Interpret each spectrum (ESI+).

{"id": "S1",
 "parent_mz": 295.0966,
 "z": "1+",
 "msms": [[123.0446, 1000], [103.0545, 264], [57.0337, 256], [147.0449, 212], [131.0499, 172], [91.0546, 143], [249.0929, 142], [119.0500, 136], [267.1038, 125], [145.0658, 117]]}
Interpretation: Ion formula C18H15O4+; adduct and structure open. Confidence 0.97. Retention 11.7 min.
Annotated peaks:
  57.0337 = C3H5O+
  91.0546 = C7H7+
  103.0545 = C8H7+
  123.0446 = C7H7O2+
  131.0499 = C9H7O+

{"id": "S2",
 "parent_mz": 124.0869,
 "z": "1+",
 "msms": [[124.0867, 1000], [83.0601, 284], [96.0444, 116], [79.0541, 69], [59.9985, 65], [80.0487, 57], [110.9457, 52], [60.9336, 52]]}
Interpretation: Ion formula C6H10N3+; adduct and structure open. Confidence 0.98. Retention 11.7 min.
Annotated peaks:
  80.0487 = C5H6N+ loss of CH4N2
  83.0601 = C4H7N2+ loss of C2H3N
  124.0867 = C6H10N3+ (precursor)

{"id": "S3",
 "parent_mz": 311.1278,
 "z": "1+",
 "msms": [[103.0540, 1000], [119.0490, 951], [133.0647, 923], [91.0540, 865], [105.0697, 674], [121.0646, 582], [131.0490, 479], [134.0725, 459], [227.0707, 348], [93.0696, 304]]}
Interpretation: Likely formula C19H18O4 ([M+H]+, ion C19H19O4+). Confidence 0.98. Retention 11.8 min.
Annotated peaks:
  91.0540 = C7H7+
  93.0696 = C7H9+
  103.0540 = C8H7+
  105.0697 = C8H9+
  119.0490 = C8H7O+
  121.0646 = C8H9O+
  131.0490 = C9H7O+
  133.0647 = C9H9O+
  134.0725 = C9H10O+•
  227.0707 = C14H11O3+ loss of C5H8O

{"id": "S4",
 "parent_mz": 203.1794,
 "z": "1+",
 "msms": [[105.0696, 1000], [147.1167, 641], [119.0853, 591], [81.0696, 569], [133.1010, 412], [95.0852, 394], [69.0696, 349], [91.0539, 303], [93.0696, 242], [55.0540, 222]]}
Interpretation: Ion formula C15H23+; adduct and structure open. Confidence 1.00. Retention 11.8 min.
Annotated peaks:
  55.0540 = C4H7+
  69.0696 = C5H9+
  81.0696 = C6H9+
  91.0539 = C7H7+
  93.0696 = C7H9+
  95.0852 = C7H11+
  105.0696 = C8H9+ loss of C7H14
  119.0853 = C9H11+ loss of C6H12
  133.1010 = C10H13+ loss of C5H10
  147.1167 = C11H15+ loss of C4H8

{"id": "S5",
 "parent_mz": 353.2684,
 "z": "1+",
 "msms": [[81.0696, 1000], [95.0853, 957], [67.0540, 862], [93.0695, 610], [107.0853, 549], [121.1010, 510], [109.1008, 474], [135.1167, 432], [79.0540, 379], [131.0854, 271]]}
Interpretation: Lipid MG 18:3 (C21H36O4, [M+H]+); chains and positions are not fixed. Confidence 0.92. Retention 11.8 min.
Annotated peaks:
  67.0540 = C5H7+
  79.0540 = C6H7+
  81.0696 = C6H9+
  93.0695 = C7H9+
  95.0853 = C7H11+
  107.0853 = C8H11+
  109.1008 = C8H13+
  121.1010 = C9H13+
  131.0854 = C10H11+
  135.1167 = C10H15+

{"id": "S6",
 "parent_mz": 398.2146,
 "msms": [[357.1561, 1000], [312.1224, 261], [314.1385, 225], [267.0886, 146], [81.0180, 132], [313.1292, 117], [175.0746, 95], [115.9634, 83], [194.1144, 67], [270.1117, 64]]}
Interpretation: Not annotated. Retention 11.9 min.

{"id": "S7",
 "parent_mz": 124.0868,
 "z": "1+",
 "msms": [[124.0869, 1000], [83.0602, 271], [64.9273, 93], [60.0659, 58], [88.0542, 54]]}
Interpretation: Ion formula C6H10N3+; adduct and structure open. Confidence 0.99. Retention 11.9 min.
Annotated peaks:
  83.0602 = C4H7N2+ loss of C2H3N
  124.0869 = C6H10N3+ (precursor)

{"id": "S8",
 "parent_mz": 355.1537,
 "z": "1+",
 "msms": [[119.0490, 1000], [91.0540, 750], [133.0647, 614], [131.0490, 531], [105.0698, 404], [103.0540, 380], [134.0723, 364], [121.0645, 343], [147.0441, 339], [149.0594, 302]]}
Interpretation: Ion formula C21H23O5+; adduct and structure open. Confidence 0.94. Retention 11.9 min.
Annotated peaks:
  91.0540 = C7H7+
  103.0540 = C8H7+
  105.0698 = C8H9+
  119.0490 = C8H7O+
  121.0645 = C8H9O+
  131.0490 = C9H7O+
  133.0647 = C9H9O+
  134.0723 = C9H10O+•
  147.0441 = C9H7O2+
  149.0594 = C9H9O2+

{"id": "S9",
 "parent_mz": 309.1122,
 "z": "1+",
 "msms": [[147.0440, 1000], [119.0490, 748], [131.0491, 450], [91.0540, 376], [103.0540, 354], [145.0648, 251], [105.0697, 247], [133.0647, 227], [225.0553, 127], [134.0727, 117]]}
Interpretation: Ion formula C19H17O4+; adduct and structure open. Confidence 1.00. Retention 11.9 min.
Annotated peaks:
  91.0540 = C7H7+
  103.0540 = C8H7+
  105.0697 = C8H9+
  119.0490 = C8H7O+
  131.0491 = C9H7O+
  133.0647 = C9H9O+
  134.0727 = C9H10O+•
  145.0648 = C10H9O+
  147.0440 = C9H7O2+

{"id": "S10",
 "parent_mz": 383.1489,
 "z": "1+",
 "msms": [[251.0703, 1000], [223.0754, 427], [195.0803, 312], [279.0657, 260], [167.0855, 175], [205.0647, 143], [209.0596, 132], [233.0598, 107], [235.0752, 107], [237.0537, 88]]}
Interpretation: Ion formula C22H23O6+; adduct and structure open. Confidence 0.93. Retention 12.0 min.
Annotated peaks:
  167.0855 = C13H11+
  195.0803 = C14H11O+
  205.0647 = C15H9O+
  209.0596 = C14H9O2+
  223.0754 = C15H11O2+
  233.0598 = C16H9O2+
  235.0752 = C16H11O2+
  237.0537 = C15H9O3+
  251.0703 = C16H11O3+

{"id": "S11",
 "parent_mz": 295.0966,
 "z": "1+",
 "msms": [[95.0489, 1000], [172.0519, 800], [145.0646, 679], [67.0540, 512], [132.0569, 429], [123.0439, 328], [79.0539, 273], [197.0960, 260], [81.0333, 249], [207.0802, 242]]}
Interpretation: Ion formula C18H15O4+; adduct and structure open. Confidence 1.00. Retention 12.0 min.
Annotated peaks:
  67.0540 = C5H7+
  79.0539 = C6H7+
  81.0333 = C5H5O+
  95.0489 = C6H7O+
  123.0439 = C7H7O2+
  132.0569 = C9H8O+•
  145.0646 = C10H9O+
  172.0519 = C11H8O2+•
  197.0960 = C14H13O+ loss of C4H2O3
  207.0802 = C15H11O+ loss of C3H4O3

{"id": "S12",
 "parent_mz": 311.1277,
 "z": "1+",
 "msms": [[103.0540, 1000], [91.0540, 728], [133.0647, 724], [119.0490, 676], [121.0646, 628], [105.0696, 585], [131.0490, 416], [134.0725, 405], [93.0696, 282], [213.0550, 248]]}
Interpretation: Likely formula C19H18O4 ([M+H]+, ion C19H19O4+). Confidence 0.98. Retention 12.0 min.
Annotated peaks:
  91.0540 = C7H7+
  93.0696 = C7H9+
  103.0540 = C8H7+
  105.0696 = C8H9+
  119.0490 = C8H7O+
  121.0646 = C8H9O+
  131.0490 = C9H7O+
  133.0647 = C9H9O+
  134.0725 = C9H10O+•
  213.0550 = C13H9O3+ loss of C6H10O

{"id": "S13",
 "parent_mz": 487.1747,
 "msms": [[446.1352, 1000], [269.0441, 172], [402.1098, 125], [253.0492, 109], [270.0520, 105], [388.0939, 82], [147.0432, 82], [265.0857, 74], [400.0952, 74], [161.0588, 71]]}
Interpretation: No confident match or formula. Retention 12.0 min.

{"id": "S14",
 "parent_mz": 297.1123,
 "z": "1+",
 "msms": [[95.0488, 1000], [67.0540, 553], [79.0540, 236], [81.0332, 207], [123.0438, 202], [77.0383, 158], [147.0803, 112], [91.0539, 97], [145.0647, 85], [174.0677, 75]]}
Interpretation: Ion formula C18H17O4+; adduct and structure open. Confidence 1.00. Retention 12.0 min.
Annotated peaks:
  67.0540 = C5H7+
  77.0383 = C6H5+
  79.0540 = C6H7+
  81.0332 = C5H5O+
  91.0539 = C7H7+
  95.0488 = C6H7O+
  123.0438 = C7H7O2+
  145.0647 = C10H9O+
  147.0803 = C10H11O+

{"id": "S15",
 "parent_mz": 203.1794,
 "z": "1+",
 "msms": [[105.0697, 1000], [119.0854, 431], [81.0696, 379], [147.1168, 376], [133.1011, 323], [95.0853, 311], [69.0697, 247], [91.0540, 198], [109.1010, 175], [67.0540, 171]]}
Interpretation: Ion formula C15H23+; adduct and structure open. Confidence 1.00. Retention 12.1 min.
Annotated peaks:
  67.0540 = C5H7+
  69.0697 = C5H9+
  81.0696 = C6H9+
  91.0540 = C7H7+
  95.0853 = C7H11+
  105.0697 = C8H9+ loss of C7H14
  109.1010 = C8H13+ loss of C7H10
  119.0854 = C9H11+ loss of C6H12
  133.1011 = C10H13+ loss of C5H10
  147.1168 = C11H15+ loss of C4H8

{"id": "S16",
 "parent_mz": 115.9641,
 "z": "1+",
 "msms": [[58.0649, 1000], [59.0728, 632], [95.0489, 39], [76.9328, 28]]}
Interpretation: No annotation. Retention 12.1 min.

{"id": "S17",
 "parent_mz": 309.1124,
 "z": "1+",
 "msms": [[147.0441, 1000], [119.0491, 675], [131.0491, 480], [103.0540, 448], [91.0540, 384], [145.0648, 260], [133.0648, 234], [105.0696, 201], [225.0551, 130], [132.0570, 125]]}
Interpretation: Ion formula C19H17O4+; adduct and structure open. Confidence 1.00. Retention 12.2 min.
Annotated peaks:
  91.0540 = C7H7+
  103.0540 = C8H7+
  105.0696 = C8H9+
  119.0491 = C8H7O+
  131.0491 = C9H7O+
  132.0570 = C9H8O+•
  133.0648 = C9H9O+
  145.0648 = C10H9O+
  147.0441 = C9H7O2+
  225.0551 = C14H9O3+ loss of C5H8O

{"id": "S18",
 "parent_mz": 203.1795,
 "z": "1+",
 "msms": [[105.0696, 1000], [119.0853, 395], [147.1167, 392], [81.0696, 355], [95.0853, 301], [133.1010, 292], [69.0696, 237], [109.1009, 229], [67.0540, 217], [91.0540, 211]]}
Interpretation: Ion formula C15H23+; adduct and structure open. Confidence 1.00. Retention 12.2 min.
Annotated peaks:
  67.0540 = C5H7+
  69.0696 = C5H9+
  81.0696 = C6H9+
  91.0540 = C7H7+
  95.0853 = C7H11+
  105.0696 = C8H9+ loss of C7H14
  109.1009 = C8H13+ loss of C7H10
  119.0853 = C9H11+ loss of C6H12
  133.1010 = C10H13+ loss of C5H10
  147.1167 = C11H15+ loss of C4H8

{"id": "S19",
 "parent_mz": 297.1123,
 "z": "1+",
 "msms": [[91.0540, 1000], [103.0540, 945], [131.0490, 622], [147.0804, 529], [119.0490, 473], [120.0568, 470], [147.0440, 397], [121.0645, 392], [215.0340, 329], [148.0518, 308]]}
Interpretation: Ion formula C18H17O4+; adduct and structure open. Confidence 1.00. Retention 12.2 min.
Annotated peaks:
  91.0540 = C7H7+
  103.0540 = C8H7+
  119.0490 = C8H7O+
  120.0568 = C8H8O+•
  121.0645 = C8H9O+
  131.0490 = C9H7O+
  147.0440 = C9H7O2+
  147.0804 = C10H11O+
  148.0518 = C9H8O2+•
  215.0340 = C12H7O4+ loss of C6H10

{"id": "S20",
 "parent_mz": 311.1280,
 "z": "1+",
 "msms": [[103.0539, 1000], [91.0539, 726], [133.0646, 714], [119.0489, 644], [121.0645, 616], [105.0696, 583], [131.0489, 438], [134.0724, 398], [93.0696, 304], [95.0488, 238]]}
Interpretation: Ion formula C19H19O4+; adduct and structure open. Confidence 1.00. Retention 12.2 min.
Annotated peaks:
  91.0539 = C7H7+
  93.0696 = C7H9+
  95.0488 = C6H7O+
  103.0539 = C8H7+
  105.0696 = C8H9+
  119.0489 = C8H7O+
  121.0645 = C8H9O+
  131.0489 = C9H7O+
  133.0646 = C9H9O+
  134.0724 = C9H10O+•

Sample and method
Species: Piper
MS platform: Orbitrap ID-X
Preparation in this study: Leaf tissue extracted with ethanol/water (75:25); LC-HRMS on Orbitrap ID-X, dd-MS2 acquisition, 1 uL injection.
Material: leaf
Method: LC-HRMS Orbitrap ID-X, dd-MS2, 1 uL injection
Extract: ethanol/water 75:25
Project: Piper Plants LC-HRMS Screening
